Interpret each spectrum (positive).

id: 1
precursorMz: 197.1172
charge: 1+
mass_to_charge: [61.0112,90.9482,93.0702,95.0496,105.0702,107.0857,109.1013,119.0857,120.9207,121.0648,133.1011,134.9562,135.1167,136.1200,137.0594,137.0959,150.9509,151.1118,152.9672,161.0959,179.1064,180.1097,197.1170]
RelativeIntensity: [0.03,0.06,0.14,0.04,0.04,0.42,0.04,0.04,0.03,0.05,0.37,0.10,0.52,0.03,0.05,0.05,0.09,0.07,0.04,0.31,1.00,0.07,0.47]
annotation: [null,null,"C7H9+ (C4H8O3 lost)","C6H7O+ (C5H10O2 lost)","C8H9+ (C3H8O3 lost)","C8H11+ (C3H6O3 lost)","C8H13+ (C3H4O3 lost)","C9H11+ (C2H6O3 lost)",null,"C8H9O+ (C3H8O2 lost)",null,null,null,null,"C8H9O2+ (C3H8O lost)","C9H13O+ (C2H4O2 lost)",null,"C10H15O+ (CH2O2 lost)",null,"C11H13O+ (2 H2O lost)","C11H15O2+ (H2O lost)",null,"C11H17O3+ precursor"]
Annotation: C11H16O3, seen as [M+H]+. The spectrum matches Loliolide, OC1CC(C)(C)C2=CC(=O)OC2(C)C1 (MSI level 2). Isomers are not excluded. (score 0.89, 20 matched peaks). Retention time: 1.7 min.

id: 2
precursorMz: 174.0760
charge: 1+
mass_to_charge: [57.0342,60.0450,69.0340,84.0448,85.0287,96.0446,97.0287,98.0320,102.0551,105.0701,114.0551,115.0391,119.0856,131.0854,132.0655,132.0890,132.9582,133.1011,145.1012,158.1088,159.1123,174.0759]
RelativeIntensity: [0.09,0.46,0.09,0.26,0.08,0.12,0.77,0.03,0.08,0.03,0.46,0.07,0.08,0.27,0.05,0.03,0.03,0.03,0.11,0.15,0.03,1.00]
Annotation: Unknown. Retention time: 1.8 min.

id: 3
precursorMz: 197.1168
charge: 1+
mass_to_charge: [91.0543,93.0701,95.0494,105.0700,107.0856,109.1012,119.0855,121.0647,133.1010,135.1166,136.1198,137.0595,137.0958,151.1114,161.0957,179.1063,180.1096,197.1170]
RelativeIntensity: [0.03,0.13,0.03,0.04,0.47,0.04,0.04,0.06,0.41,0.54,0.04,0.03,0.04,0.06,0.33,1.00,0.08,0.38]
annotation: ["C7H7+ (C4H10O3 lost)","C7H9+ (C4H8O3 lost)","C6H7O+ (C5H10O2 lost)","C8H9+ (C3H8O3 lost)","C8H11+ (C3H6O3 lost)","C8H13+ (C3H4O3 lost)","C9H11+ (C2H6O3 lost)","C8H9O+ (C3H8O2 lost)",null,null,null,"C8H9O2+ (C3H8O lost)","C9H13O+ (C2H4O2 lost)","C10H15O+ (CH2O2 lost)","C11H13O+ (2 H2O lost)","C11H15O2+ (H2O lost)",null,"C11H17O3+ precursor"]
Annotation: Putatively Loliolide (C11H16O3, [M+H]+): CC1(C)CC(O)CC2(C)OC(=O)C=C12. Retention time: 2.0 min.

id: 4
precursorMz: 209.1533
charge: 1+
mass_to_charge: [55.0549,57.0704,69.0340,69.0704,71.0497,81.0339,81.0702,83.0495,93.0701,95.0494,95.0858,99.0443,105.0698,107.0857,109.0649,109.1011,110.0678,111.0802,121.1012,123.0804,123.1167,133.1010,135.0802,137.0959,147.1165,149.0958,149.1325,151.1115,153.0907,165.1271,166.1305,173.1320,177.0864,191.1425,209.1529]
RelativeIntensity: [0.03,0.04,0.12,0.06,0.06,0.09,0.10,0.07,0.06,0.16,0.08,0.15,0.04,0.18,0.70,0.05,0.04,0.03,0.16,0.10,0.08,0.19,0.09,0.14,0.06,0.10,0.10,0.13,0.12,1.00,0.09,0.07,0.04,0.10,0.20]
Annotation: No annotation. Retention time: 2.1 min.

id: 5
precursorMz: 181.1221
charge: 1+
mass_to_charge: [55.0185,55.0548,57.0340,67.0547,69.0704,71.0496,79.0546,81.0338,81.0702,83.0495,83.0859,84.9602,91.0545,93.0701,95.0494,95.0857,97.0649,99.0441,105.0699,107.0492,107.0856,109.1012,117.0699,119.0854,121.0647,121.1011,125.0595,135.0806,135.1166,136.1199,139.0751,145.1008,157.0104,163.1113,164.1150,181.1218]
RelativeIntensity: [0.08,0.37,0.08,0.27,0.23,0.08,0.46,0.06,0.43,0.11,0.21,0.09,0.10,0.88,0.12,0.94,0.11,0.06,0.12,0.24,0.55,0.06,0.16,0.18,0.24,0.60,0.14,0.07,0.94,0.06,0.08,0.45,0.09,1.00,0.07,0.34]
annotation: ["C3H3O+ (C8H14O lost)","C4H7+ (C7H10O2 lost)",null,"C5H7+ (C6H10O2 lost)","C5H9+ (C6H8O2 lost)",null,"C6H7+ (C5H10O2 lost)",null,"C6H9+ (C5H8O2 lost)",null,null,null,"C7H7+ (C4H10O2 lost)","C7H9+ (C4H8O2 lost)","C6H7O+ (C5H10O lost)","C7H11+ (C4H6O2 lost)","C6H9O+ (C5H8O lost)",null,"C8H9+ (C3H8O2 lost)","C7H7O+ (C4H10O lost)","C8H11+ (C3H6O2 lost)","C8H13+ (C3H4O2 lost)",null,"C9H11+ (C2H6O2 lost)","C8H9O+ (C3H8O lost)",null,"C7H9O2+ (C4H8 lost)",null,null,null,"C8H11O2+ (C3H6 lost)",null,null,"C11H15O+ (H2O lost)",null,"C11H17O2+ precursor"]
Annotation: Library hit: Dihydroactinidiolide; C11H16O2; [M+H]+; C1(=O)C=C2C(C)(C)CCCC2(C)O1. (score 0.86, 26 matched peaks). Retention time: 3.0 min.

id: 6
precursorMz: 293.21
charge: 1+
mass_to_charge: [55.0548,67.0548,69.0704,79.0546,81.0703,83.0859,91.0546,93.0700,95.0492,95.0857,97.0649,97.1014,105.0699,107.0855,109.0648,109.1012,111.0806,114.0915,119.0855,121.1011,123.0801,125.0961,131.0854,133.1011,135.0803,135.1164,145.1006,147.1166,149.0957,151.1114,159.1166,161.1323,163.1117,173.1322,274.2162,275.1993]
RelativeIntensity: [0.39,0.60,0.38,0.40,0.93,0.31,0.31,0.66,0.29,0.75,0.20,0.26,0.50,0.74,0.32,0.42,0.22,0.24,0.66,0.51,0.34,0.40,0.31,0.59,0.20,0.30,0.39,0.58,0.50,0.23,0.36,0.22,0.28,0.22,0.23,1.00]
annotation: ["C4H7+","C5H7+","C5H9+","C6H7+","C6H9+","C6H11+","C7H7+","C7H9+","C6H7O+ (C12H22O2 lost)","C7H11+ (C11H18O3 lost)","C6H9O+ (C12H20O2 lost)","C7H13+ (C11H16O3 lost)","C8H9+ (C10H20O3 lost)","C8H11+ (C10H18O3 lost)","C7H9O+ (C11H20O2 lost)","C8H13+ (C10H16O3 lost)",null,null,"C9H11+ (C9H18O3 lost)",null,"C8H11O+ (C10H18O2 lost)","C8H13O+ (C10H16O2 lost)","C10H11+ (C8H18O3 lost)",null,"C9H11O+ (C9H18O2 lost)",null,null,null,"C10H13O+ (C8H16O2 lost)","C10H15O+ (C8H14O2 lost)",null,"C12H17+ (C6H12O3 lost)","C11H15O+ (C7H14O2 lost)","C13H17+ (C5H12O3 lost)",null,"C18H27O2+ (H2O lost)"]
Annotation: [M+H-2H2O]+ of FA 18:2;O3, C18H32O5; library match, given at the level the spectrum supports. The places of the oxygens and of any double bond are not determined. Retention time: 3.1 min.

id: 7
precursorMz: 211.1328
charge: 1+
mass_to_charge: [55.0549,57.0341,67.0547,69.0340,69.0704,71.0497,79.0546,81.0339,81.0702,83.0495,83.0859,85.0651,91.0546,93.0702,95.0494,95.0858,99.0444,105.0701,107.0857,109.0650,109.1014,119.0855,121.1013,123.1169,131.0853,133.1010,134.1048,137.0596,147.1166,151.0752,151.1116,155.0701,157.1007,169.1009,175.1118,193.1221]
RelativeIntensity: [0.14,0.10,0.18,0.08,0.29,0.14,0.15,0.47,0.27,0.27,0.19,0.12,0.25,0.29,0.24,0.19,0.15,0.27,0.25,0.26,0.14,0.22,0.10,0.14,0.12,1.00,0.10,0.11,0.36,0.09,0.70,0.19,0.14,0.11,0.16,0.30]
annotation: ["C4H7+ (piece *C=CCC)",null,"C5H7+ (C7H12O3 lost)",null,"C5H9+ (piece *CC=CCC)","C4H7O+ (C8H12O2 lost)","C6H7+ (C6H12O3 lost)",null,"C6H9+ (C6H10O3 lost)","C5H7O+ (C7H12O2 lost)","C6H11+ (C6H8O3 lost)","C5H9O+ (C7H10O2 lost)","C7H7+ (C5H12O3 lost)","C7H9+ (C5H10O3 lost)","C6H7O+ (C6H12O2 lost)","C7H11+ (C5H8O3 lost)",null,"C8H9+ (C4H10O3 lost)","C8H11+ (C4H8O3 lost)","C7H9O+ (C5H10O2 lost)","C8H13+ (C4H6O3 lost)","C9H11+ (C3H8O3 lost)",null,"C9H15+ (C3H4O3 lost)","C10H11+ (C2H8O3 lost)",null,null,"C8H9O2+ (C4H10O lost)",null,"C9H11O2+ (C3H8O lost)","C10H15O+ (piece *C1CCC(=O)C1CC=CCC)","C8H11O3+ (piece *CC1C(=O)CCC1CC(=O)O)","C12H13+ (3 H2O lost)",null,"C12H15O+ (2 H2O lost)","C12H17O2+ (H2O lost)"]
Annotation: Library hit: Jasmonic acid; C12H18O3; [M+H]+; CCC=CCC1C(=O)CCC1CC(=O)O. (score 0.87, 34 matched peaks). Retention time: 3.3 min.

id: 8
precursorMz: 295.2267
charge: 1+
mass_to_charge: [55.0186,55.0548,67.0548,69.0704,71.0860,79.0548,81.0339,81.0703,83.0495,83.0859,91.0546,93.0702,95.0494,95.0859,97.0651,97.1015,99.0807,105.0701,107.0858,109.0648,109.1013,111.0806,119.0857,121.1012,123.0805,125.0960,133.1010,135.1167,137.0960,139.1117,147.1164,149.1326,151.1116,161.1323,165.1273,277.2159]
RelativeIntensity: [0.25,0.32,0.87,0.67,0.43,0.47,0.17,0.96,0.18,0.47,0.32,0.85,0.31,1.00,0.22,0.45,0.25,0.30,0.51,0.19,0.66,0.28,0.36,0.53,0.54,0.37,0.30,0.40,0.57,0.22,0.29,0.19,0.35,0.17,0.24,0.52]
annotation: [null,"C4H7+","C5H7+","C5H9+","C5H11+","C6H7+","C5H5O+","C6H9+","C5H7O+","C6H11+","C7H7+","C7H9+","C6H7O+","C7H11+","C6H9O+ (C12H22O2 lost)","C7H13+ (C11H18O3 lost)","C6H11O+ (C12H20O2 lost)","C8H9+ (C10H22O3 lost)","C8H11+ (C10H20O3 lost)",null,"C8H13+ (C10H18O3 lost)",null,"C9H11+ (C9H20O3 lost)",null,"C8H11O+ (C10H20O2 lost)","C8H13O+ (C10H18O2 lost)",null,null,"C9H13O+ (C9H18O2 lost)",null,null,"C11H17+ (C7H14O3 lost)","C10H15O+ (C8H16O2 lost)","C12H17+ (C6H14O3 lost)","C11H17O+ (C7H14O2 lost)","C18H29O2+ (H2O lost)"]
Annotation: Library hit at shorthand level: FA 18:3;O | C18H30O3 | [M+H]+. Retention time: 3.7 min.

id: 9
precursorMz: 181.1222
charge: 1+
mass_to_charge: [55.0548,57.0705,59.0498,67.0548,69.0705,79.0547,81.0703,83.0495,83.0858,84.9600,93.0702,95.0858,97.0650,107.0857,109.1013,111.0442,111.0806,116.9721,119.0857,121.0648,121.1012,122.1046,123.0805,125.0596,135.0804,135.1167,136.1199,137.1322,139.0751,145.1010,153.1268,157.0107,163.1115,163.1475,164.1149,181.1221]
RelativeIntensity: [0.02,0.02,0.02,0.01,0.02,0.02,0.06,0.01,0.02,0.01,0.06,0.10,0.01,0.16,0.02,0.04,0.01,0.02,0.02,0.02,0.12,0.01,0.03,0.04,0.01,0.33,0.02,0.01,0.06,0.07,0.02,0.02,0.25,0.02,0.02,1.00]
annotation: ["C4H7+ (C7H10O2 lost)","C4H9+ (C7H8O2 lost)","C3H7O+ (C8H10O lost)","C5H7+ (C6H10O2 lost)","C5H9+ (C6H8O2 lost)","C6H7+ (C5H10O2 lost)","C6H9+ (C5H8O2 lost)",null,"C6H11+ (C5H6O2 lost)",null,"C7H9+ (C4H8O2 lost)","C7H11+ (C4H6O2 lost)","C6H9O+ (C5H8O lost)","C8H11+ (C3H6O2 lost)","C8H13+ (C3H4O2 lost)","C6H7O2+ (C5H10 lost)",null,null,"C9H11+ (C2H6O2 lost)","C8H9O+ (C3H8O lost)",null,null,"C8H11O+ (C3H6O lost)","C7H9O2+ (C4H8 lost)",null,null,null,"C10H17+ (CO2 lost)","C8H11O2+ (C3H6 lost)",null,"C10H17O+ (CO lost)",null,"C11H15O+ (H2O lost)",null,null,"C11H17O2+ precursor"]
Annotation: Putatively Dihydroactinidiolide (C11H16O2, [M+H]+): C1CCC2(C)OC(=O)C=C2C1(C)C. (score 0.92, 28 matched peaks). Retention time: 3.9 min.

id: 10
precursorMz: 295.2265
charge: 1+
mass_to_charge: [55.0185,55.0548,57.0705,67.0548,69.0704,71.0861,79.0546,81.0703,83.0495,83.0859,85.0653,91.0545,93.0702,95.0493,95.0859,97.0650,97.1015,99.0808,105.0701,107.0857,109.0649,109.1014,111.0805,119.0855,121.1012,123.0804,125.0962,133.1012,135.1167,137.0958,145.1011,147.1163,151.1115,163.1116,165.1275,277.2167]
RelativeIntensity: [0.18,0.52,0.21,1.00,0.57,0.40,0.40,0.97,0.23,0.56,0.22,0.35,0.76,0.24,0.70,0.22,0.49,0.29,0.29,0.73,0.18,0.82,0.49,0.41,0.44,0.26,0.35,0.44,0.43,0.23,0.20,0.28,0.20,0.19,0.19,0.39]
annotation: [null,"C4H7+","C4H9+","C5H7+","C5H9+","C5H11+","C6H7+","C6H9+","C5H7O+","C6H11+",null,"C7H7+","C7H9+","C6H7O+","C7H11+","C6H9O+ (C12H22O2 lost)","C7H13+ (C11H18O3 lost)","C6H11O+ (C12H20O2 lost)","C8H9+ (C10H22O3 lost)","C8H11+ (C10H20O3 lost)",null,"C8H13+ (C10H18O3 lost)",null,"C9H11+ (C9H20O3 lost)",null,"C8H11O+ (C10H20O2 lost)","C8H13O+ (C10H18O2 lost)",null,null,"C9H13O+ (C9H18O2 lost)",null,null,"C10H15O+ (C8H16O2 lost)","C11H15O+ (C7H16O2 lost)","C11H17O+ (C7H14O2 lost)","C18H29O2+ (H2O lost)"]
Annotation: [M+H]+ of FA 18:3;O, C18H30O3; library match, given at the level the spectrum supports. Retention time: 4.2 min.

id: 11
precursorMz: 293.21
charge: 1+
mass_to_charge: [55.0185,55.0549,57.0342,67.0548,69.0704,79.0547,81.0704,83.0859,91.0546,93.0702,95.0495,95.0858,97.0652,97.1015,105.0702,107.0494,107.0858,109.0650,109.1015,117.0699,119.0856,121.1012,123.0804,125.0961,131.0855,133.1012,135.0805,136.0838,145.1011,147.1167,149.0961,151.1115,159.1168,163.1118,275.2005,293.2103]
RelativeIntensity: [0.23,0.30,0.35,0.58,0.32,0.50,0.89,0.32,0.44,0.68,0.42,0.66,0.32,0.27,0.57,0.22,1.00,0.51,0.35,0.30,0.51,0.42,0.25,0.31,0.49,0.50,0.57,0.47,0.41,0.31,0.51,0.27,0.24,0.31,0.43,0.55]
annotation: ["C3H3O+","C4H7+","C3H5O+","C5H7+","C5H9+","C6H7+","C6H9+","C6H11+","C7H7+","C7H9+","C6H7O+ (C12H22O2 lost)","C7H11+ (C11H18O3 lost)","C6H9O+ (C12H20O2 lost)","C7H13+ (C11H16O3 lost)","C8H9+ (C10H20O3 lost)","C7H7O+ (C11H22O2 lost)","C8H11+ (C10H18O3 lost)","C7H9O+ (C11H20O2 lost)","C8H13+ (C10H16O3 lost)","C9H9+ (C9H20O3 lost)","C9H11+ (C9H18O3 lost)",null,"C8H11O+ (C10H18O2 lost)","C8H13O+ (C10H16O2 lost)","C10H11+ (C8H18O3 lost)",null,"C9H11O+ (C9H18O2 lost)",null,null,null,"C10H13O+ (C8H16O2 lost)","C10H15O+ (C8H14O2 lost)",null,"C11H15O+ (C7H14O2 lost)","C18H27O2+ (H2O lost)","C18H29O3+ precursor"]
Annotation: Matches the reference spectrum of FA 18:3;O2: C18H30O4, ion [M+H-H2O]+. The places of the oxygens and of any double bond are not determined. Retention time: 4.3 min.

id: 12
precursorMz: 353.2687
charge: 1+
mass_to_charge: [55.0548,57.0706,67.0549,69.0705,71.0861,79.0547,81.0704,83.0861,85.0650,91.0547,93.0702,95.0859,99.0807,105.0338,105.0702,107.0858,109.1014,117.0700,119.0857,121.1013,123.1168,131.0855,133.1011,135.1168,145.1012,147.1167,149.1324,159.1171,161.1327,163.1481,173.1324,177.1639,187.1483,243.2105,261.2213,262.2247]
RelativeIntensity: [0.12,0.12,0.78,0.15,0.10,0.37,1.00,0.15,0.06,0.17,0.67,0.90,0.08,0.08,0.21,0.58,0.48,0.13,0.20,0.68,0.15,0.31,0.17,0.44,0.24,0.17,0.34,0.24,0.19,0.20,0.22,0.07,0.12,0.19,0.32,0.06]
annotation: ["C4H7+","C4H9+","C5H7+","C5H9+",null,"C6H7+","C6H9+","C6H11+","C5H9O+","C7H7+","C7H9+","C7H11+","C6H11O+",null,"C8H9+","C8H11+","C8H13+","C9H9+","C9H11+",null,"C9H15+","C10H11+",null,null,null,null,"C11H17+",null,"C12H17+ (C9H20O4 lost)","C12H19+ (C9H18O4 lost)","C13H17+ (C8H20O4 lost)","C13H21+ (C8H16O4 lost)","C14H19+ (C7H18O4 lost)","C18H27+ (C3H10O4 lost)","C18H29O+ (C3H8O3 lost)",null]
Annotation: MG 18:3, C21H36O4, [M+H]+ (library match). Retention time: 4.3 min.

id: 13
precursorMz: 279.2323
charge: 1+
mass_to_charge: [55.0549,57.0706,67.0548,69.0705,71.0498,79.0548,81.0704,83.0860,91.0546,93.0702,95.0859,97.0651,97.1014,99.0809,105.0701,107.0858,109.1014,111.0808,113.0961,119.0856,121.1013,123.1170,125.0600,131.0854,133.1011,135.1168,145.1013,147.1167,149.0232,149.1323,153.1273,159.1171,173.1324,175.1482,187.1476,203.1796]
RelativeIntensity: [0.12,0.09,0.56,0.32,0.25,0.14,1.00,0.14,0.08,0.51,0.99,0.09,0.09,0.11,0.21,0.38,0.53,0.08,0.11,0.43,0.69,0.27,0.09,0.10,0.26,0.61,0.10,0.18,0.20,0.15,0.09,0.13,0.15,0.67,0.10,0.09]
annotation: ["C4H7+","C4H9+","C5H7+","C5H9+","C4H7O+","C6H7+","C6H9+ (C12H22O2 lost)","C6H11+ (C12H20O2 lost)","C7H7+ (C11H24O2 lost)","C7H9+ (C11H22O2 lost)","C7H11+ (C11H20O2 lost)","C6H9O+ (C12H22O lost)","C7H13+ (C11H18O2 lost)","C6H11O+ (C12H20O lost)","C8H9+ (C10H22O2 lost)","C8H11+ (C10H20O2 lost)","C8H13+ (C10H18O2 lost)","C7H11O+ (C11H20O lost)","C7H13O+ (C11H18O lost)","C9H11+ (C9H20O2 lost)",null,"C9H15+ (C9H16O2 lost)",null,"C10H11+ (C8H20O2 lost)",null,null,null,null,null,"C11H17+ (C7H14O2 lost)","C10H17O+ (C8H14O lost)",null,null,null,null,null]
Annotation: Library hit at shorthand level: FA 18:2;O | C18H32O3 | [M+H-H2O]+. The places of the oxygens and of any double bond are not determined. Retention time: 4.5 min.

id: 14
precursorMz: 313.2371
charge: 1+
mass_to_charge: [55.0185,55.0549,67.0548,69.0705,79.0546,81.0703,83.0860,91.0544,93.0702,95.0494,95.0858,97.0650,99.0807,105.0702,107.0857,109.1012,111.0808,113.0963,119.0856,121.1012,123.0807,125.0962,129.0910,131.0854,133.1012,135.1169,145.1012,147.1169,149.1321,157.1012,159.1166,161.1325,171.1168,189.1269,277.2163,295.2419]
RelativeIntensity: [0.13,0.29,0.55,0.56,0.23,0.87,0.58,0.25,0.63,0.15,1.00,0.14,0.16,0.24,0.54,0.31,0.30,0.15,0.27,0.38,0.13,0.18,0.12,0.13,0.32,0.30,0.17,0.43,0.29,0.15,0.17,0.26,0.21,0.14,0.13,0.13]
annotation: [null,"C4H7+","C5H7+","C5H9+",null,"C6H9+","C6H11+",null,"C7H9+",null,"C7H11+",null,null,"C8H9+","C8H11+","C8H13+","C7H11O+",null,null,null,null,null,null,"C10H11+ (C8H22O4 lost)",null,null,null,null,"C11H17+ (C7H16O4 lost)",null,null,"C12H17+ (C6H16O4 lost)","C13H15+ (C5H18O4 lost)",null,null,null]
Annotation: Level 3: C18H32O4 | [M+H]+ | FA 18:2;O2 or isomer. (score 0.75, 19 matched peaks). Retention time: 4.6 min.

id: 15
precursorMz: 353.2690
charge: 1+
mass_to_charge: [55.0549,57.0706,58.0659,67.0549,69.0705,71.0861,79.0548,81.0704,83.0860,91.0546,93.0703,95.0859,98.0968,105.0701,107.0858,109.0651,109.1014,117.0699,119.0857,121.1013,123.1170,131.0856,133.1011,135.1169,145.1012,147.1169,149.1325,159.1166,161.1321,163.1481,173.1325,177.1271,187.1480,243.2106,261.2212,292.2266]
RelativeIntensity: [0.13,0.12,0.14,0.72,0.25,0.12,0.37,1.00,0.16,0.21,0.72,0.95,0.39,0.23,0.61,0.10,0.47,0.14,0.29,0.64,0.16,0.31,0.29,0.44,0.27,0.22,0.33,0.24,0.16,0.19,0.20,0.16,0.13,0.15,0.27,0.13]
annotation: ["C4H7+","C4H9+",null,"C5H7+","C5H9+",null,"C6H7+","C6H9+","C6H11+","C7H7+","C7H9+","C7H11+",null,"C8H9+","C8H11+",null,"C8H13+","C9H9+","C9H11+",null,"C9H15+","C10H11+",null,null,null,null,"C11H17+",null,"C12H17+ (C9H20O4 lost)","C12H19+ (C9H18O4 lost)","C13H17+ (C8H20O4 lost)",null,"C14H19+ (C7H18O4 lost)","C18H27+ (C3H10O4 lost)","C18H29O+ (C3H8O3 lost)",null]
Annotation: MG 18:3, C21H36O4, [M+H]+ (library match). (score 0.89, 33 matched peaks). Retention time: 4.7 min.

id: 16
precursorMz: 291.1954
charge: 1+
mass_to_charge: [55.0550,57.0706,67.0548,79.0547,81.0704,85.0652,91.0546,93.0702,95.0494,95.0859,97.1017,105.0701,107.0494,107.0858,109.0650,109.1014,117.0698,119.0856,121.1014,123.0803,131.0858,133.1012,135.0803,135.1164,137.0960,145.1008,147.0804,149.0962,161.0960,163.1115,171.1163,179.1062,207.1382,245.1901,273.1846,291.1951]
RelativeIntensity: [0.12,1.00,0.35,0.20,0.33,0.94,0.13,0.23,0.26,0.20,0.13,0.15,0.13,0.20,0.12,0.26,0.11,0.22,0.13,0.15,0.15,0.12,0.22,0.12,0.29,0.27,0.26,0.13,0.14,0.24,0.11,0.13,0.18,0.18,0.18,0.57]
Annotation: Unassigned. Retention time: 4.9 min.

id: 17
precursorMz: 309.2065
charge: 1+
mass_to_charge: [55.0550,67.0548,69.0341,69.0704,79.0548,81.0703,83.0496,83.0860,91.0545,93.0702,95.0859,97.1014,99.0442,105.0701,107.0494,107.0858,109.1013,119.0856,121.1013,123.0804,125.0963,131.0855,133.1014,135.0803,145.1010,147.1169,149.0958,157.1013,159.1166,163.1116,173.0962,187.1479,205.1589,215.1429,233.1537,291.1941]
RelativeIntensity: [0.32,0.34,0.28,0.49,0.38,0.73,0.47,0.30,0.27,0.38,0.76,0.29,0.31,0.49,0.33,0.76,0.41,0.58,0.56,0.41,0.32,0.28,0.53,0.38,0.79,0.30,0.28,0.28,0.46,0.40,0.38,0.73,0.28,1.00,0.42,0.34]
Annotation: Unknown. Retention time: 4.9 min.

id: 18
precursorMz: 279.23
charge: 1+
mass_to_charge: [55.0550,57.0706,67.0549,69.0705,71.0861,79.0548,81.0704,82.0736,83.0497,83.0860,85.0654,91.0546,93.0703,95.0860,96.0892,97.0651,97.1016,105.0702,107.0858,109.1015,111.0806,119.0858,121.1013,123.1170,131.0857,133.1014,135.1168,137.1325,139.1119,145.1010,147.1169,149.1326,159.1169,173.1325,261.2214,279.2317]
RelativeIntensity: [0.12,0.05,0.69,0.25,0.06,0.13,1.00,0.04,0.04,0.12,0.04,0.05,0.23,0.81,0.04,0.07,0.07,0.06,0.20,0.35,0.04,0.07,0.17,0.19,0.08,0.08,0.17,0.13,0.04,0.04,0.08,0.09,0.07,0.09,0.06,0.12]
annotation: ["C4H7+","C4H9+","C5H7+","C5H9+","C5H11+","C6H7+","C6H9+ (C12H22O2 lost)",null,"C5H7O+ (C13H24O lost)","C6H11+ (C12H20O2 lost)","C5H9O+ (C13H22O lost)","C7H7+ (C11H24O2 lost)","C7H9+ (C11H22O2 lost)","C7H11+ (C11H20O2 lost)",null,"C6H9O+ (C12H22O lost)","C7H13+ (C11H18O2 lost)","C8H9+ (C10H22O2 lost)","C8H11+ (C10H20O2 lost)","C8H13+ (C10H18O2 lost)","C7H11O+ (C11H20O lost)","C9H11+ (C9H20O2 lost)",null,"C9H15+ (C9H16O2 lost)","C10H11+ (C8H20O2 lost)",null,null,"C10H17+ (C8H14O2 lost)",null,null,null,"C11H17+ (C7H14O2 lost)",null,null,"C18H29O+ (H2O lost)","C18H31O2+ precursor"]
Annotation: C18H32O3, seen as [M+H-H2O]+: FA 18:2;O. Retention time: 5.0 min.

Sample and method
Sample origin: Euphorbiaceae
MS platform: Q-Exactive Plus
Preparation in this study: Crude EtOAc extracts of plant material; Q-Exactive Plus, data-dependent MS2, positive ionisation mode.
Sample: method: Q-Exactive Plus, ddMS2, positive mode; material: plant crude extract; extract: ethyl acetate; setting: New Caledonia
Dataset: New Caledonian Euphorbiaceae part1
MassIVE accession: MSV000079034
